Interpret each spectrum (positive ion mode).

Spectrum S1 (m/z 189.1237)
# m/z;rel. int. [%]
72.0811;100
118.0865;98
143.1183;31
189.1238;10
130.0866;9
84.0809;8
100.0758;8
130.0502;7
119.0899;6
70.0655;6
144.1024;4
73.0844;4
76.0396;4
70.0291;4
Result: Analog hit: Gly-Val | CC(C)C(NC(=O)CN)C(=O)O | [M+H]+ | delta +14.0157 | +CH2. That gives C8H16N2O3 ([M+H]+). Reads as one more CH2 (methylated form or homolog). The scaffold is a hypothesis. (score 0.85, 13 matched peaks). Eluted at 20 s.
Fragment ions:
- m/z 189.1238 precursor
- m/z 144.1024 C7H14NO2+ (CH3NO lost)
- m/z 143.1183 C7H15N2O+ (CH2O2 lost)
- m/z 130.0866 C6H12NO2+ (C2H5NO lost)
- m/z 118.0865 C5H12NO2+ (C3H5NO lost)
- m/z 84.0809 C5H10N+
- m/z 72.0811 C4H10N+
- m/z 70.0655 C4H8N+

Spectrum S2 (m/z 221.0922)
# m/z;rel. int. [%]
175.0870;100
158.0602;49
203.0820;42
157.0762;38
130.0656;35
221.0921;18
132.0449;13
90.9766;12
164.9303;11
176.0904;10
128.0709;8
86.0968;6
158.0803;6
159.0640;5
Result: C11H13N2O3+; most likely C11H12N2O3 as [M+H]+. No structure assigned. Estimated probability 0.96. Eluted at 24 s.
Fragment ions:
- m/z 221.0921 precursor
- m/z 203.0820 C11H11N2O2+ (H2O lost)
- m/z 175.0870 C10H11N2O+ (CH2O2 lost)
- m/z 158.0602 C10H8NO+ (CH5NO2 lost)
- m/z 157.0762 C10H9N2+ (CH2O2 + H2O lost)
- m/z 132.0449 C8H6NO+ (C3H7NO2 lost)
- m/z 130.0656 C9H8N+ (C2H5NO3 lost)
- m/z 128.0709 C6H10NO2+ (C5H3NO lost)
Structure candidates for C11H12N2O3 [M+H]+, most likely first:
- Oxindolylalanine, NC(CC1C(=O)Nc2ccccc21)C(=O)O 0.38
- 2-amino-3-(3-hydroxyindol-3-yl)propanoic acid, NC(CC1(O)C=Nc2ccccc21)C(=O)O 0.06
- O=CC1CC2(O)c3ccccc3NC2(O)N1 0.04
- other 0.52

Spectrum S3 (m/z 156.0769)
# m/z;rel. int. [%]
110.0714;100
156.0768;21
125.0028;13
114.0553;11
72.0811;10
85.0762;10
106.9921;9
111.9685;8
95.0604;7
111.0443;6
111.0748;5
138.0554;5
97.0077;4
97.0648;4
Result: C6H10N3O2+; most likely C6H9N3O2 as [M+H]+. No structure assigned. Estimated probability 0.90. Eluted at 25 s.
Fragment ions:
- m/z 156.0768 precursor
- m/z 114.0553 C5H8NO2+ (CH2N2 lost)
- m/z 110.0714 C5H8N3+ (CH2O2 lost)
- m/z 95.0604 C5H7N2+ (CH3NO2 lost)
- m/z 85.0762 C4H9N2+ (C2HNO2 lost)
- m/z 72.0811 C4H10N+ (C2N2O2 lost)
Structure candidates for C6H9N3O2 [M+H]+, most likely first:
- histidine, NC(Cc1c[nH]cn1)C(=O)O 0.38
- other 0.62

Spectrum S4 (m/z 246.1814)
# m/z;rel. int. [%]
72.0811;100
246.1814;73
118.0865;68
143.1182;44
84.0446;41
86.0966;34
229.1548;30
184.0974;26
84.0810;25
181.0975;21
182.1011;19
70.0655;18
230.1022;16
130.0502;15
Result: C11H24N3O3+; most likely C11H23N3O3 as [M+H]+. No structure assigned. Estimated probability 0.96. Eluted at 28 s.
Fragment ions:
- m/z 246.1814 precursor
- m/z 229.1548 C11H21N2O3+ (NH3 lost)
- m/z 143.1182 C7H15N2O+
- m/z 130.0502 C5H8NO3+
- m/z 118.0865 C5H12NO2+
- m/z 86.0966 C5H12N+
- m/z 84.0810 C5H10N+
- m/z 84.0446 C4H6NO+
- m/z 72.0811 C4H10N+
- m/z 70.0655 C4H8N+
Structure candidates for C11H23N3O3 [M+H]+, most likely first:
- N8-succinylspermidine, NCCCNCCCCNC(=O)CCC(=O)O 0.24
- other 0.76

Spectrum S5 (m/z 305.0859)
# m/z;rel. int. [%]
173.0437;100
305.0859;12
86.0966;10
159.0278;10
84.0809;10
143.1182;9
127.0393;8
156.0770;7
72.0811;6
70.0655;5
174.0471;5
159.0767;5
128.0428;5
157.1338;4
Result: C11H14N4NaO5+; most likely C11H14N4O5 as [M+Na]+. No structure assigned. Estimated probability 0.92. Eluted at 29 s.
Fragment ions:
- m/z 305.0859 precursor
- m/z 173.0437 C6H6N4NaO+
- m/z 159.0767 C6H11N2O3+
- m/z 159.0278 C5H4N4NaO+
- m/z 156.0770 C6H10N3O2+
- m/z 127.0393 C6H7O3+
- m/z 86.0966 C5H12N+
- m/z 84.0809 C5H10N+
- m/z 72.0811 C4H10N+
- m/z 70.0655 C4H8N+
Structure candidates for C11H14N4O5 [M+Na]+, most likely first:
- 1-Methylinosine, Cn1cnc2c(ncn2C2OC(CO)C(O)C2O)c1=O 0.08
- 6-O-methylinosine, COc1ncnc2c1ncn2C1OC(CO)C(O)C1O 0.06
- other 0.86

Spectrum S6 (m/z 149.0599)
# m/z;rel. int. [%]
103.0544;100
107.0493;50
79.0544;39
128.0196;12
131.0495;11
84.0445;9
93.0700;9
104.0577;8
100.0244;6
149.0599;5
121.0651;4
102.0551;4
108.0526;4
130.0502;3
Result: C9H9O2+; most likely C9H8O2 as [M+H]+. No structure assigned. Estimated probability 0.98. Eluted at 30 s.
Fragment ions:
- m/z 149.0599 precursor
- m/z 131.0495 C9H7O+ (H2O lost)
- m/z 121.0651 C8H9O+ (CO lost)
- m/z 107.0493 C7H7O+ (C2H2O lost)
- m/z 103.0544 C8H7+ (CH2O2 lost)
- m/z 93.0700 C7H9+ (C2O2 lost)
- m/z 79.0544 C6H7+ (C3H2O2 lost)

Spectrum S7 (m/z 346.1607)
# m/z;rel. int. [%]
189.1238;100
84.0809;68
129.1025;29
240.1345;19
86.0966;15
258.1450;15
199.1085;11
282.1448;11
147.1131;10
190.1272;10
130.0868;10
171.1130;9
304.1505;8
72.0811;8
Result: C14H24N3O7+; most likely C14H23N3O7 as [M+H]+. No structure assigned. Estimated probability 0.97. Eluted at 31 s.
Fragment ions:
- m/z 304.1505 C12H22N3O6+ (C2H2O lost)
- m/z 282.1448 C13H20N3O4+ (CH2O2 + H2O lost)
- m/z 258.1450 C11H20N3O4+ (C3H4O3 lost)
- m/z 240.1345 C11H18N3O3+
- m/z 199.1085 C9H15N2O3+
- m/z 189.1238 C8H17N2O3+
- m/z 171.1130 C8H15N2O2+
- m/z 147.1131 C6H15N2O2+
- m/z 130.0868 C6H12NO2+
- m/z 129.1025 C6H13N2O+
- m/z 86.0966 C5H12N+
- m/z 84.0809 C5H10N+
- m/z 72.0811 C4H10N+

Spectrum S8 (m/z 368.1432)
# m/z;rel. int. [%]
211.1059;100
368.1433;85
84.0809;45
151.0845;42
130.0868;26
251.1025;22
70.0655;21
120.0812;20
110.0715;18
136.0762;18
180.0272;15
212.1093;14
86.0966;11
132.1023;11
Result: C14H23N3NaO7+; most likely C14H23N3O7 as [M+Na]+. No structure assigned. Estimated probability 0.97. Eluted at 32 s.
Fragment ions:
- m/z 368.1433 precursor
- m/z 251.1025 C12H15N2O4+
- m/z 211.1059 C8H16N2NaO3+
- m/z 180.0272 C6H7NNaO4+
- m/z 151.0845 C6H12N2NaO+
- m/z 136.0762 C8H10NO+
- m/z 132.1023 C6H14NO2+
- m/z 130.0868 C6H12NO2+
- m/z 120.0812 C8H10N+
- m/z 110.0715 C5H8N3+
- m/z 86.0966 C5H12N+
- m/z 84.0809 C5H10N+
- m/z 70.0655 C4H8N+

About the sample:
Sample origin: Mus musculus
MS platform: Q Exactive
Study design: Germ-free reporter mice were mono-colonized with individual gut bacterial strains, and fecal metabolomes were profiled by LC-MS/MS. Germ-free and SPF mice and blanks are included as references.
Run details: material: feces; treatment: mono-colonized with Parabacteroides merdae
Title: Mono-Colonized GF Reporter Mice
Accession: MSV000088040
